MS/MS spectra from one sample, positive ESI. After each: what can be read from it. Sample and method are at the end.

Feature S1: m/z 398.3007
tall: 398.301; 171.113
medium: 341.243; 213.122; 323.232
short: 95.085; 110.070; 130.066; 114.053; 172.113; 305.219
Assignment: No confident match or formula. Observed at 278 s.

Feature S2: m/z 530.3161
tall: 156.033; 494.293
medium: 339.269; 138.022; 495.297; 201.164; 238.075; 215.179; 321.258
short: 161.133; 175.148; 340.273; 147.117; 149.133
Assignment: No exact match. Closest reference: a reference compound, CC(CCC(=O)NC(CCS(=O)(=O)O)C(=O)O)C1CCC2C3C(O)CC4CC(O)CCC4(C)C3CCC12C ([M+H]+ 558.3095), shifted by -27.9949 (-CO). Ion C27H48NO7S+, neutral C27H47NO7S. Observed at 289 s.
Annotated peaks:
- 138.022 = C3H8NO3S+
- 147.117 = C11H15+
- 149.133 = C11H17+
- 156.033 = C3H10NO4S+
- 161.133 = C12H17+
- 175.148 = C13H19+
- 201.164 = C15H21+
- 215.179 = C16H23+
- 238.075 = C8H16NO5S+
- 321.258 = C24H33+
- 339.269 = C24H35O+
- 494.293 = C27H44NO5S+

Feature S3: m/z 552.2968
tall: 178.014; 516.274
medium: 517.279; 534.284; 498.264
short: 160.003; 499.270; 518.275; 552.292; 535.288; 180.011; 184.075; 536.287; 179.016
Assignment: C27H47NNaO7S+; most likely C27H47NO7S as [M+Na]+. No structure assigned. Likely class: Steroids and steroid derivatives. Observed at 289 s.
Possible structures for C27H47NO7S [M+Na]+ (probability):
- CC(CCC(=O)NC(CO)CS(=O)(=O)O)C1CCC2C3CCC4CC(O)CCC4(C)C3CC(O)C12C (0.25)
- CC(CCC(=O)NC(CO)CS(=O)(=O)O)C1CCC2C3C(O)CC4CC(O)CCC4(C)C3CCC12C (in silico) (0.11)
- none of these (0.64)
Annotated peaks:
- 499.270 = C24H44NaO7S+
- 552.292 = precursor

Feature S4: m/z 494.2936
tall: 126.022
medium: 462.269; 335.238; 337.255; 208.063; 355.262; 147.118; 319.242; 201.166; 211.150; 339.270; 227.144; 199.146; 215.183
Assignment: Composition C27H44NO5S+; not identified further. Likely class: Steroids and steroid derivatives. Observed at 291 s.
Possible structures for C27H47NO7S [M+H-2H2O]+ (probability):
- COC1CC2CC(O)CCC2(C)C2CC(O)C3(C)C(C(C)CCC(=O)NCCS(=O)(=O)O)CCC3C12 (0.17)
- COC1CC2C(C(O)CC3CC(O)CCC32C)C2CCC(C(C)CCC(=O)NCCS(=O)(=O)O)C12C (0.03)
- none of these (0.80)
Annotated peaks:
- 126.022 = C2H8NO3S+
- 147.118 = C11H15+
- 208.063 = C7H14NO4S+
- 215.183 = C13H27S+
- 227.144 = C16H19O+
- 319.242 = C24H31+
- 335.238 = C24H31O+
- 355.262 = C24H35O2+
- 462.269 = C26H40NO4S+

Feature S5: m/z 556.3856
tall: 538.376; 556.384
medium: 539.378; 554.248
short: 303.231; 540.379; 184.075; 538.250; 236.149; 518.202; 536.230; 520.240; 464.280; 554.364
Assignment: No annotation. Observed at 297 s.

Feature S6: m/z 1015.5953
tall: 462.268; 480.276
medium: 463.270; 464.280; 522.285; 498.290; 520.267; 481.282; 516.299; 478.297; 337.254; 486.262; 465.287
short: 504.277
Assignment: Unknown. Observed at 298 s.

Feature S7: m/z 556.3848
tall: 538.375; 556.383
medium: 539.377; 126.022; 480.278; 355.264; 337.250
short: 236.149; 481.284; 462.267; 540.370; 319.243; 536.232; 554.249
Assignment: No confident match or formula. Observed at 301 s.

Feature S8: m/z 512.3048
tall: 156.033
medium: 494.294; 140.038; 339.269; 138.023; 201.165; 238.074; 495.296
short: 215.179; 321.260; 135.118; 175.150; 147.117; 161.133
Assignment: Level 3: related to the [M+H-H2O]+ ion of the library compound, CC(CCC(=O)NC(CCS(=O)(=O)O)C(=O)O)C1CCC2C3C(O)CC4CC(O)CCC4(C)C3CCC12C, with -CO (-27.9949 Da). That gives C27H46NO6S+. The formula is firmer than the structure. Observed at 310 s.
Annotated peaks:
- 138.023 = C3H8NO3S+
- 147.117 = C11H15+
- 156.033 = C3H10NO4S+
- 161.133 = C12H17+
- 215.179 = C16H23+
- 238.074 = C8H16NO5S+
- 321.260 = C21H37S+
- 339.269 = C24H35O+
- 494.294 = C27H44NO5S+

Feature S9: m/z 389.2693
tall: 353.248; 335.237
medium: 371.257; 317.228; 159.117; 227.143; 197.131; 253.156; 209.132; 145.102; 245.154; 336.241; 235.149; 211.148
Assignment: Composition C24H37O4+; not identified further. Observed at 315 s.
Annotated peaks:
- 145.102 = C11H13+
- 159.117 = C12H15+
- 209.132 = C16H17+
- 211.148 = C16H19+
- 227.143 = C16H19O+
- 245.154 = C16H21O2+
- 317.228 = C24H29+
- 335.237 = C24H31O+
- 353.248 = C24H33O2+
- 371.257 = C24H35O3+

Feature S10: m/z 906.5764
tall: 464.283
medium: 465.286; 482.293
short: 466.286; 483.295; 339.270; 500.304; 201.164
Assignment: Unassigned. Observed at 316 s.

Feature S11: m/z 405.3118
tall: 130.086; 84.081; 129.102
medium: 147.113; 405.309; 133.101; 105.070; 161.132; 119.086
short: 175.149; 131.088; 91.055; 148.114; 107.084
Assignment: [M+H]+ of FA 18:4 amide of lysine, C24H40N2O3; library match, given at the level the spectrum supports. Compound class: N-acyl amide. Observed at 321 s.
Annotated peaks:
- 84.081 = C5H10N+
- 91.055 = C7H7+
- 105.070 = C8H9+
- 119.086 = C9H11+
- 129.102 = C6H13N2O+
- 130.086 = C6H12NO2+
- 133.101 = C10H13+
- 147.113 = C6H15N2O2+
- 161.132 = C12H17+
- 175.149 = C13H19+
- 405.309 = precursor

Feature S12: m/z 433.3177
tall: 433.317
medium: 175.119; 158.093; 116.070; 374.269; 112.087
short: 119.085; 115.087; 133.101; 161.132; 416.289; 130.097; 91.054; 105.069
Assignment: C24H41N4O3+; most likely C24H40N4O3 as [M+H]+. No structure assigned. Likely class: Carboxylic acids and derivatives. Observed at 325 s.
Annotated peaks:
- 91.054 = C7H7+
- 105.069 = C8H9+
- 112.087 = C5H10N3+
- 115.087 = C5H11N2O+
- 116.070 = C5H10NO2+
- 119.085 = C9H11+
- 130.097 = C5H12N3O+
- 133.101 = C10H13+
- 158.093 = C6H12N3O2+
- 161.132 = C12H17+
- 175.119 = C6H15N4O2+
- 374.269 = C23H36NO3+
- 416.289 = C24H38N3O3+
- 433.317 = precursor

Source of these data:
Organism: Kyphosus
MS platform: maXis
Sample: method: polar C18, ESI positive, DDA, maXis HD; extract: 50% MeOH/H2O; material: gut digesta; gut section: midgut
Project: Fishgut Samples from Kona June 2019
Accession: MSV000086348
